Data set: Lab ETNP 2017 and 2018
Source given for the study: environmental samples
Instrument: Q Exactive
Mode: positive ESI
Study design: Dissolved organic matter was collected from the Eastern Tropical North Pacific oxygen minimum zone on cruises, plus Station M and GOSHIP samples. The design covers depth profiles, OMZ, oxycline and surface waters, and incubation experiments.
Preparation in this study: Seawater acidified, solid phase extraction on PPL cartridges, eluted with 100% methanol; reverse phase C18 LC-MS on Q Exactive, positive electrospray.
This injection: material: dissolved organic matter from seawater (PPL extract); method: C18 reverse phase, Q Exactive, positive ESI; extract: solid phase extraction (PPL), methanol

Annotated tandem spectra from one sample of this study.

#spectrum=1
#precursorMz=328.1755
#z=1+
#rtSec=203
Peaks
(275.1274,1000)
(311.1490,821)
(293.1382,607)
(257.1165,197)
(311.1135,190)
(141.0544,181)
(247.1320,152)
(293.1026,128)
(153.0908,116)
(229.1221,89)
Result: C16H26NO6+; most likely C16H22O6 as [M+NH4]+. No structure assigned.
Assigned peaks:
  311.1490: C16H23O6+ (NH3 lost)
  293.1382: C16H21O5+ (H2O + NH3 lost)
  275.1274: C16H19O4+ (2 H2O + NH3 lost)
  257.1165: C16H17O3+ (H9NO3 lost)
  247.1320: C15H19O3+ (CH7NO3 lost)
  229.1221: C15H17O2+ (CH9NO4 lost)
  153.0908: C9H13O2+
  141.0544: C7H9O3+

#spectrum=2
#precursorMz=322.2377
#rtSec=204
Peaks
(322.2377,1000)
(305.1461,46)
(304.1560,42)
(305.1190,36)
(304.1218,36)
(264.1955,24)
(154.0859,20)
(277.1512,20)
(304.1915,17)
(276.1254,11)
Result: Not annotated.

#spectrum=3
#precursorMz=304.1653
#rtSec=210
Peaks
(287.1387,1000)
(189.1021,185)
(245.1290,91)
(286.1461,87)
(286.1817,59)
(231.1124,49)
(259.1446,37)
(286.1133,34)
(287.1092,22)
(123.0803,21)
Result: No annotation.

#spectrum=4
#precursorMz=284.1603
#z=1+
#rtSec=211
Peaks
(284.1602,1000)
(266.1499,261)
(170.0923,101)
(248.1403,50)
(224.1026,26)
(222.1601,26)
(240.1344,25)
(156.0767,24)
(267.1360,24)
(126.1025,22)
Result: Ion formula probably C13H22N3O4+.
Assigned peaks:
  284.1602: C13H22N3O4+ (precursor)
  266.1499: C13H20N3O3+ (H2O lost)
  248.1403: C13H18N3O2+ (2 H2O lost)
  240.1344: C11H18N3O3+ (C2H4O lost)
  224.1026: C10H14N3O3+ (C3H8O lost)
  222.1601: C12H20N3O+ (CH2O3 lost)
  170.0923: C7H12N3O2+
  156.0767: C6H10N3O2+
  126.1025: C6H12N3+

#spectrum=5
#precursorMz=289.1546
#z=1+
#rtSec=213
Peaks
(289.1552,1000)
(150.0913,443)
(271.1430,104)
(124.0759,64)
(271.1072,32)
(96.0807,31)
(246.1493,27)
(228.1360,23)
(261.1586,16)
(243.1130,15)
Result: Ion formula C16H21N2O3+; adduct and structure open.
Assigned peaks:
  289.1552: C16H21N2O3+ (precursor)
  271.1430: C16H19N2O2+ (H2O lost)
  246.1493: C15H20NO2+ (HNCO lost)
  150.0913: C9H12NO+
  124.0759: C7H10NO+
  96.0807: C6H10N+

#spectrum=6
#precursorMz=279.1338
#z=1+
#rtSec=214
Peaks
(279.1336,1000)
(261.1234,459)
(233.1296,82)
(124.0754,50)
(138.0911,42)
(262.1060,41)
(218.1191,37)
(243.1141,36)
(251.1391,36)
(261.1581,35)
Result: Ion formula C14H19N2O4+; adduct and structure open.
Assigned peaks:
  279.1336: C14H19N2O4+ (precursor)
  261.1234: C14H17N2O3+ (H2O lost)
  251.1391: C13H19N2O3+ (CO lost)
  138.0911: C8H12NO+
  124.0754: C7H10NO+

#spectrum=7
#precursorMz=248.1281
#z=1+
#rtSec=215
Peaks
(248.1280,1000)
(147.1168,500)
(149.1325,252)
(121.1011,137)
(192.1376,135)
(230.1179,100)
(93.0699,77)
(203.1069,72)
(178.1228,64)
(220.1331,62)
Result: Ion formula C14H18NO3+; adduct and structure open.
Assigned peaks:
  248.1280: C14H18NO3+ (precursor)
  230.1179: C14H16NO2+ (H2O lost)
  220.1331: C13H18NO2+ (CO lost)
  203.1069: C13H15O2+ (CH3NO lost)
  192.1376: C12H18NO+ (C2O2 lost)
  178.1228: C11H16NO+ (C3H2O2 lost)
  149.1325: C11H17+ (C3HNO3 lost)
  147.1168: C11H15+
  121.1011: C9H13+
  93.0699: C7H9+

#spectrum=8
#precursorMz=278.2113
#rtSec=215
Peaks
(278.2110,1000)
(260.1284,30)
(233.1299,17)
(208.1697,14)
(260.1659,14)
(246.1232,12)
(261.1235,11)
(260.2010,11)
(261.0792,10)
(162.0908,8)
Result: No annotation.

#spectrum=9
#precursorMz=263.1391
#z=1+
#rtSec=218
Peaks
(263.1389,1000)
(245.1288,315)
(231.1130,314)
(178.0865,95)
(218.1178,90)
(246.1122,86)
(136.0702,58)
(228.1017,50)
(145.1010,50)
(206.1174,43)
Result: Ion formula C14H19N2O3+; adduct and structure open.
Assigned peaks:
  263.1389: C14H19N2O3+ (precursor)
  246.1122: C14H16NO3+ (NH3 lost)
  245.1288: C14H17N2O2+ (H2O lost)
  231.1130: C13H15N2O2+ (CH4O lost)
  228.1017: C14H14NO2+ (H2O + NH3 lost)
  218.1178: C13H16NO2+ (CH3NO lost)
  206.1174: C12H16NO2+ (C2H3NO lost)
  178.0865: C10H12NO2+ (C4H7NO lost)
  145.1010: C11H13+

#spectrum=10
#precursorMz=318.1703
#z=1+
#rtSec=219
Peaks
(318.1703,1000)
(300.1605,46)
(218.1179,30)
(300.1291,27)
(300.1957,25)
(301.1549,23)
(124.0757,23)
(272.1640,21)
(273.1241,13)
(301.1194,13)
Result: Ion formula C18H24NO4+; adduct and structure open.
Assigned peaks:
  318.1703: C18H24NO4+ (precursor)
  300.1605: C18H22NO3+ (H2O lost)
  272.1640: C17H22NO2+ (CH2O2 lost)
  218.1179: C13H16NO2+
  124.0757: C7H10NO+

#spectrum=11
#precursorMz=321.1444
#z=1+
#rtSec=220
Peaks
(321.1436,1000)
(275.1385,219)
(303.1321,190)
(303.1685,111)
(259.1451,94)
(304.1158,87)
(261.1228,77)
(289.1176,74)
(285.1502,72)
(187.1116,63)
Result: Ion formula C16H21N2O5+; adduct and structure open.
Assigned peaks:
  321.1436: C16H21N2O5+ (precursor)
  289.1176: C15H17N2O4+ (CH4O lost)
  275.1385: C15H19N2O3+ (CH2O2 lost)
  261.1228: C14H17N2O3+ (C2H4O2 lost)
  259.1451: C15H19N2O2+ (CH2O3 lost)
  187.1116: C13H15O+

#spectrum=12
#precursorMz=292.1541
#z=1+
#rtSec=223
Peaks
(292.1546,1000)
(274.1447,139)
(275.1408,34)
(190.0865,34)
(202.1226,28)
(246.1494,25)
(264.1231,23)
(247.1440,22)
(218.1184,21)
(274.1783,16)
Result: C16H22NO4+; most likely C16H21NO4 as [M+H]+. No structure assigned.
Candidates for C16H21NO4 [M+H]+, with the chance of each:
  19% O=C1CC2CC3C(=O)C4(O)N5CCCC13C4(C2)C(O)CC5
  81% not listed
Assigned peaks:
  292.1546: C16H22NO4+ (precursor)
  274.1447: C16H20NO3+ (H2O lost)
  264.1231: C14H18NO4+ (C2H4 lost)
  246.1494: C15H20NO2+ (CH2O2 lost)
  218.1184: C13H16NO2+ (C3H6O2 lost)
  202.1226: C13H16NO+ (C3H6O3 lost)
  190.0865: C11H12NO2+
